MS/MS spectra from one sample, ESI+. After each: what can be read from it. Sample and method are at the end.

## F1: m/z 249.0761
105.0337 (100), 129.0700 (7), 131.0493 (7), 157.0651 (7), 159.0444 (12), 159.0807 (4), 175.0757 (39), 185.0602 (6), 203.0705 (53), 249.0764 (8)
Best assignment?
Ion C13H13O5+, likely [M+H]+ of C13H12O5; structure open. tR 3.0 min.

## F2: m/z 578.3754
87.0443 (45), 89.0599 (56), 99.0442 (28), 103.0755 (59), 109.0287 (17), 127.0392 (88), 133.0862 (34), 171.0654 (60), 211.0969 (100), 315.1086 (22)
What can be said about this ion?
Assigned ions: 211.0969 C11H15O4+, 171.0654 C8H11O4+, 127.0392 C6H7O3+. Ion C25H56NO13+, likely [M+NH4]+ of C25H52O13; structure open. Class: Organooxygen compounds. tR 3.1 min.
Candidates for C25H52O13 [M+NH4]+, with the chance of each: COCCOCCOCCOCCOCCOCCOCCOCCOCCOCCOCCOCCO, p=0.44; none of these, p=0.56

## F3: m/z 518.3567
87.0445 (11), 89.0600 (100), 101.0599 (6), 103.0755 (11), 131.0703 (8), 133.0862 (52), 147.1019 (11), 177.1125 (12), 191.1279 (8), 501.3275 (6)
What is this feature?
Level 3: related to the [M+NH4]+ ion of undecaethylene glycol, OCCOCCOCCOCCOCCOCCOCCOCCOCCOCCOCCO, with +CH2 -O (-1.9793 Da). 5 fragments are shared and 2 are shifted. Likely C23H48O11, observed as [M+NH4]+. The scaffold is a hypothesis. tR 3.2 min.

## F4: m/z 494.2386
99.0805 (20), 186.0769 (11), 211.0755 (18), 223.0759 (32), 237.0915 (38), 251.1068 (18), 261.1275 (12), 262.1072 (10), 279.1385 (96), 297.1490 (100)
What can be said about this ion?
Fragments: 297.1490 C19H21O3+, 237.0915 C16H13O2+, 223.0759 C15H11O2+. Ion C25H36NO9+, likely [M+NH4]+ of C25H32O9; structure open. tR 3.3 min.

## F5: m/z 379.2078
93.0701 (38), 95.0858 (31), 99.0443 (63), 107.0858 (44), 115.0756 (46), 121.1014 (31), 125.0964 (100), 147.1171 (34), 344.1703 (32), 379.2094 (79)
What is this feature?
Fragments: 115.0756 C6H11O2+, 99.0443 C5H7O2+. C16H31N2O8+ fits the precursor and fragments; [M+H]+ of C16H30N2O8. Structure not assigned. tR 3.8 min.

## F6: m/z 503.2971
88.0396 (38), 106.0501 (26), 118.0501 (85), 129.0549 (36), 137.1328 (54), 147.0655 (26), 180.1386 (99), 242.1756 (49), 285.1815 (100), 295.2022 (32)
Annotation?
Fragment formulas: 285.1815 C14H25N2O4+, 180.1386 C11H18NO+, 118.0501 C4H8NO3+. Ion C24H43N2O9+, likely [M+H]+ of C24H42N2O9; structure open. tR 4.2 min.

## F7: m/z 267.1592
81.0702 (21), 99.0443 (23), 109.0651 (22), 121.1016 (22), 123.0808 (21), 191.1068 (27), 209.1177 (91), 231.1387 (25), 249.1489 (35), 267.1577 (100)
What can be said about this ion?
Unknown. tR 4.3 min.

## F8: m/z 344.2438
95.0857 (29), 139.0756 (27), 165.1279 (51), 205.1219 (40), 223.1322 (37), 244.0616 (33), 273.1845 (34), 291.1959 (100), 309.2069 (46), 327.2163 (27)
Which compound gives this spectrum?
Assigned ions: 309.2069 C18H29O4+, 291.1959 C18H27O3+, 273.1845 C18H25O2+, 165.1279 C11H17O+. Ion C18H34NO5+, likely [M+NH4]+ of C18H30O5; structure open. tR 4.4 min.

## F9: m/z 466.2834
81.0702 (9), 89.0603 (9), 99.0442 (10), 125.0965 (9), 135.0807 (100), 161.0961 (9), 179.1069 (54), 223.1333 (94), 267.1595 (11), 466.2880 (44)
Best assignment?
Main product ions: 267.1595 C15H23O4+, 223.1333 C13H19O3+, 179.1069 C11H15O2+, 135.0807 C9H11O+, 99.0442 C5H7O2+, 81.0702 C6H9+. Ion C25H40NO7+, likely [M+NH4]+ of C25H36O7; structure open. Class: Benzene and substituted derivatives. tR 4.5 min.
Candidates for C25H36O7 [M+NH4]+, with the chance of each: CC(C)(c1ccc(OCCOCCO)cc1)c1ccc(OCCOCCOCCO)cc1 (in silico), p=0.21; none of these, p=0.79

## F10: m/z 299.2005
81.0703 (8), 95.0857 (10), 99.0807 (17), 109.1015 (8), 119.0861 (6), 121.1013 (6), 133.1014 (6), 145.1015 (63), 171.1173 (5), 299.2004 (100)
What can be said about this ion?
Main product ions: 145.1015 C11H13+, 99.0807 C6H11O+, 95.0857 C7H11+. The ion is C20H27O2+. tR 4.9 min.

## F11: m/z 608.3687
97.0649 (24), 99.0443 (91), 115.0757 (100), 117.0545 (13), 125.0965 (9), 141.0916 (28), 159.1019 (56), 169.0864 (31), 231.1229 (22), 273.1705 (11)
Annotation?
Ion C29H54NO12+, likely [M+NH4]+ of C29H50O12; structure open. tR 5.1 min.

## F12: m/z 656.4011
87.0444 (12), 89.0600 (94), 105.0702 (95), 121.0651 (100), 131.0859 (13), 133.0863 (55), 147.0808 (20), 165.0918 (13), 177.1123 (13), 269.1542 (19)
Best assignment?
Fragments: 121.0651 C8H9O+, 105.0702 C8H9+, 89.0600 C4H9O2+. Ion C34H58NO11+, likely [M+NH4]+ of C34H54O11; structure open. tR 5.3 min.
Candidates for C34H54O11 [M+NH4]+, with the chance of each: CC(c1ccccc1)c1ccc(OCCOCCOCCOCCOCCOCCOCCOCCOCCOCCO)cc1 (in silico), p=0.08; CC(c1ccccc1)c1ccccc1OCCOCCOCCOCCOCCOCCOCCOCCOCCOCCO (in silico), p=0.03; none of these, p=0.89

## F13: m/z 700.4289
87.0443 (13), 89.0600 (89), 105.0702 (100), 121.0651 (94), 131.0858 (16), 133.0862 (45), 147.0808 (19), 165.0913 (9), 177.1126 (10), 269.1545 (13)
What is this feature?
Main product ions: 121.0651 C8H9O+, 105.0702 C8H9+, 89.0600 C4H9O2+. Ion C36H62NO12+, likely [M+NH4]+ of C36H58O12; structure open. tR 5.3 min.

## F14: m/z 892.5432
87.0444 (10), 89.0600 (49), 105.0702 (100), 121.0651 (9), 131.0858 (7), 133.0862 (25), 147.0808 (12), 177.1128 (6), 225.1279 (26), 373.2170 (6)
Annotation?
Fragment formulas: 225.1279 C16H17O+, 147.0808 C10H11O+, 131.0858 C10H11+, 121.0651 C8H9O+, 105.0702 C8H9+, 87.0444 C4H7O2+. Ion C48H78NO14+, likely [M+NH4]+ of C48H74O14; structure open. tR 6.1 min.
Candidates for C48H74O14 [M+NH4]+, with the chance of each: CC(c1ccccc1)c1ccc(OCCOCCOCCOCCOCCOCCOCCOCCOCCOCCOCCOCCOCCO)c(C(C)c2ccccc2)c1, p=0.30; none of these, p=0.70

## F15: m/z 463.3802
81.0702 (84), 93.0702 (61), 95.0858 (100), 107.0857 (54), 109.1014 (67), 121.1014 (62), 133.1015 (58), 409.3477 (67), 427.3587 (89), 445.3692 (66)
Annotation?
Peaks explained: 427.3587 C29H47O2+, 95.0858 C7H11+. Ion C29H51O4+, likely [M+H]+ of C29H50O4; structure open. tR 6.5 min.
Candidates for C29H50O4 [M+H]+, with the chance of each: CCC(CCC(C)C1CCC2C3COC(=O)C4CC(O)C(O)CC4(C)C3CCC12C)C(C)C, p=0.29; none of these, p=0.71

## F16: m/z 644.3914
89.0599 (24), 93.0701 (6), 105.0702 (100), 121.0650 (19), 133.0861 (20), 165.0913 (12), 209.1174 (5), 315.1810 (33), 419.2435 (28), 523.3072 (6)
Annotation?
The ion is C33H55N3NaO8+. This ion alone may not settle the call. tR 6.9 min.

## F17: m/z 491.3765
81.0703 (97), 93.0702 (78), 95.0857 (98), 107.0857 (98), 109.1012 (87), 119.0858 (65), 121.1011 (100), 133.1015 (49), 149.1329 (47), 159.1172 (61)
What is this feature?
Assigned ions: 121.1011 C9H13+, 109.1012 C8H13+, 107.0857 C8H11+, 95.0857 C7H11+, 93.0702 C7H9+, 81.0703 C6H9+. Level 4: C30H51O5+. tR 7.1 min.

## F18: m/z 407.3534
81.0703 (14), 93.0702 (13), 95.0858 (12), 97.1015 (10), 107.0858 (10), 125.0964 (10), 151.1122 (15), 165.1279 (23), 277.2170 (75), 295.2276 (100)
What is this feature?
Fragments: 295.2276 C18H31O3+, 277.2170 C18H29O2+, 165.1279 C11H17O+, 151.1122 C10H15O+. Best ion formula, uncertain: C26H47O3+. tR 7.3 min.

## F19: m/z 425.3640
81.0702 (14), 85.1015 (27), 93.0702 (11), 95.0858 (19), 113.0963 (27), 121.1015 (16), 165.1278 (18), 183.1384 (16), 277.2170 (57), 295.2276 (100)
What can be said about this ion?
Formula only (level 4): C26H48O4, [M+H]+. tR 7.3 min.

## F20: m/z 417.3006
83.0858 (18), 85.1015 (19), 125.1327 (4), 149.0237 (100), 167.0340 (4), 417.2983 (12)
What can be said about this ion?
Fragment formulas: 149.0237 C8H5O3+, 85.1015 C6H13+, 83.0858 C6H11+. Best ion formula, uncertain: C26H41O4+. tR 7.4 min.

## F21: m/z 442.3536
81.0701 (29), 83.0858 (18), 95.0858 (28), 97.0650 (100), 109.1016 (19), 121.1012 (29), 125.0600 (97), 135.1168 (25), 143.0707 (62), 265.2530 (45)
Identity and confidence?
Fragments: 143.0707 C7H11O3+, 125.0600 C7H9O2+, 97.0650 C6H9O+. The ion is C25H48NO5+. tR 7.8 min.

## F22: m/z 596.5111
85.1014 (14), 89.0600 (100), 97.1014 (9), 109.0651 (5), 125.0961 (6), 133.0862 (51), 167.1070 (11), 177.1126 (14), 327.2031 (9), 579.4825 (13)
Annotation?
Peaks explained: 579.4825 C32H67O8+, 327.2031 C14H31O8+, 167.1070 C10H15O2+, 109.0651 C7H9O+, 97.1014 C7H13+, 85.1014 C6H13+. Ion C32H70NO8+, likely [M+NH4]+ of C32H66O8; structure open. tR 8.4 min.
Candidates for C32H66O8 [M+NH4]+, with the chance of each: CCCCCCCCCCCCCCCCCCOCCOCCOCCOCCOCCOCCOCCO, p=0.51; none of these, p=0.49

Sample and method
Study organism: Homo sapiens
Mass spectrometer: Q Exactive
Study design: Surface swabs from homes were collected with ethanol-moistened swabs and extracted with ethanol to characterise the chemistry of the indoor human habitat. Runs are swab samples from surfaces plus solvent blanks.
Material: surface swab
Setting: house
Extract: ethanol
Study: Homechem LCMS data
